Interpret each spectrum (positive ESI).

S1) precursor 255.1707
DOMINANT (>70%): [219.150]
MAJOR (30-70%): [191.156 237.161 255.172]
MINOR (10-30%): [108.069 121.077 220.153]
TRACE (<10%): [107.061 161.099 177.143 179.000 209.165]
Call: Likely formula C13H22N2O3 ([M+H]+, ion C13H23N2O3+). Confidence 0.72. RT 148 s.
Annotated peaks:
  107.061 C6H7N2+
  121.077 C7H9N2+
  191.156 C12H19N2+
  209.165 C12H21N2O+
  219.150 C13H19N2O+
  237.161 C13H21N2O2+
  255.172 precursor
Ranked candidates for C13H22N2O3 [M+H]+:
  O=C(O)CCCCCCCCC(O)c1cnc[nH]1 (in silico) 0.11
  none of these 0.89

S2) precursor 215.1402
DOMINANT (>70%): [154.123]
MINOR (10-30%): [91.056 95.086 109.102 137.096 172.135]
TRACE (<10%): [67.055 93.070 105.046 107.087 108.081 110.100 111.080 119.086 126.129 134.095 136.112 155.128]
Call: Likely formula C10H18N2O3 ([M+H]+, ion C10H19N2O3+). Confidence 0.93. RT 175 s.
Annotated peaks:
  67.055 C5H7+
  91.056 C7H7+
  93.070 C7H9+
  95.086 C7H11+
  105.046 C6H5N2+
  108.081 C7H10N+
  109.102 C8H13+
  111.080 C7H11O+
  119.086 C9H11+
  126.129 C8H16N+
  136.112 C9H14N+
  137.096 C9H13O+
  154.123 C9H16NO+
  172.135 C9H18NO2+
Ranked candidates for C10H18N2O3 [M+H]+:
  Dethiobiotin, CC1NC(=O)NC1CCCCCC(=O)O 0.38
  2-[1-[(carbamoylamino)methyl]cyclohexyl]acetic acid, NC(=O)NCC1(CC(=O)O)CCCCC1 0.04
  none of these 0.58

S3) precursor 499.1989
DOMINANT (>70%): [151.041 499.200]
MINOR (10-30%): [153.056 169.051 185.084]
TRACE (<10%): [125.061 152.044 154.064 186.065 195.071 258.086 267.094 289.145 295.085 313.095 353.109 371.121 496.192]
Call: Likely formula C25H32O9 ([M+Na]+, ion C25H32NaO9+). Another ion of the same compound would help confirm this. Confidence 0.91. RT 226 s.
Annotated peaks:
  151.041 C8H7O3+
  153.056 C8H9O3+
  169.051 C8H9O4+
  185.084 C9H13O4+
  295.085 C14H15O7+
  313.095 C14H17O8+
  499.200 precursor

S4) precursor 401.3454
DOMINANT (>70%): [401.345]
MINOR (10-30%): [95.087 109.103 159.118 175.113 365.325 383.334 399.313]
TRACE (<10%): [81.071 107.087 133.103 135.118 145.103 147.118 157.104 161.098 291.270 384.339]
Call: Likely formula C27H44O2 ([M+H]+, ion C27H45O2+). Class: Steroids and steroid derivatives. Confidence 0.91. RT 537 s.
Annotated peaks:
  81.071 C6H9+
  95.087 C7H11+
  107.087 C8H11+
  109.103 C8H13+
  133.103 C10H13+
  135.118 C10H15+
  145.103 C11H13+
  147.118 C11H15+
  157.104 C12H13+
  159.118 C12H15+
  161.098 C11H13O+
  175.113 C12H15O+
  291.270 C20H35O+
  365.325 C27H41+
  383.334 C27H43O+
  401.345 precursor
Ranked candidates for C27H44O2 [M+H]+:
  7-Oxocholesterol, CC(C)CCCC(C)C1CCC2C3C(=O)C=C4CC(O)CCC4(C)C3CCC12C 0.30
  CC(C)CCCC(C)C1CCC2C3CC(=O)C4C(=O)CCCC4(C)C3CCC12C 0.07
  CC(C)CCCC(C)C1CCC2C3C(=O)C=C4CCCC(O)C4(C)C3CCC12C 0.07
  none of these 0.56

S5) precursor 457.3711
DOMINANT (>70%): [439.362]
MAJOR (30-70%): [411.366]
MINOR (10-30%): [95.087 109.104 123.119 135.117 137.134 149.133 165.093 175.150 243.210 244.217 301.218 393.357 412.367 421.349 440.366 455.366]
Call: Likely formula C30H48O3 ([M+H]+, ion C30H49O3+). Confidence 0.93. RT 539 s.
Annotated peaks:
  95.087 C7H11+
  123.119 C9H15+
  135.117 C10H15+
  137.134 C10H17+
  149.133 C11H17+
  165.093 C10H13O2+
  175.150 C13H19+
  243.210 C18H27+
  301.218 C20H29O2+
  393.357 C29H45+
  411.366 C29H47O+
  421.349 C30H45O+
  439.362 C30H47O2+

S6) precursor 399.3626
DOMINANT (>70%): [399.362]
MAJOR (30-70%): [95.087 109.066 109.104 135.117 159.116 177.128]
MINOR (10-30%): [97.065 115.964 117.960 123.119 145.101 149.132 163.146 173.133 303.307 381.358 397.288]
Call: The ion is C28H47O+. Class: Steroids and steroid derivatives. Confidence 0.99. RT 632 s.
Annotated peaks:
  95.087 C7H11+
  97.065 C6H9O+
  109.066 C7H9O+
  123.119 C9H15+
  135.117 C10H15+
  145.101 C11H13+
  149.132 C11H17+
  159.116 C12H15+
  173.133 C13H17+
  177.128 C12H17O+
  303.307 C22H39+
  381.358 C28H45+
  399.362 precursor
Ranked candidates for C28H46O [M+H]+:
  24-Methylenecholesterol, C=C(CCC(C)C1CCC2C3CC=C4CC(O)CCC4(C)C3CCC12C)C(C)C 0.27
  CC(C)CCCC(C)C1CCC2C3C(C)CC4=CC(=O)CCC4(C)C3CCC12C 0.12
  CCC(C)CCCC(C)C1CCC2C3CCC4=CC(=O)CCC4(C)C3CCC12C 0.09
  CC(C)CCCC(C)C1CCC2C3C(C)C=C4CC(=O)CCC4(C)C3CCC12C 0.08
  CC(C)CCCC(C)C1CCC2C3C(=O)C=C4CC(C)CCC4(C)C3CCC12C 0.03
  none of these 0.41

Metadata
Sample origin: Homo sapiens
Instrument: maXis
Preparation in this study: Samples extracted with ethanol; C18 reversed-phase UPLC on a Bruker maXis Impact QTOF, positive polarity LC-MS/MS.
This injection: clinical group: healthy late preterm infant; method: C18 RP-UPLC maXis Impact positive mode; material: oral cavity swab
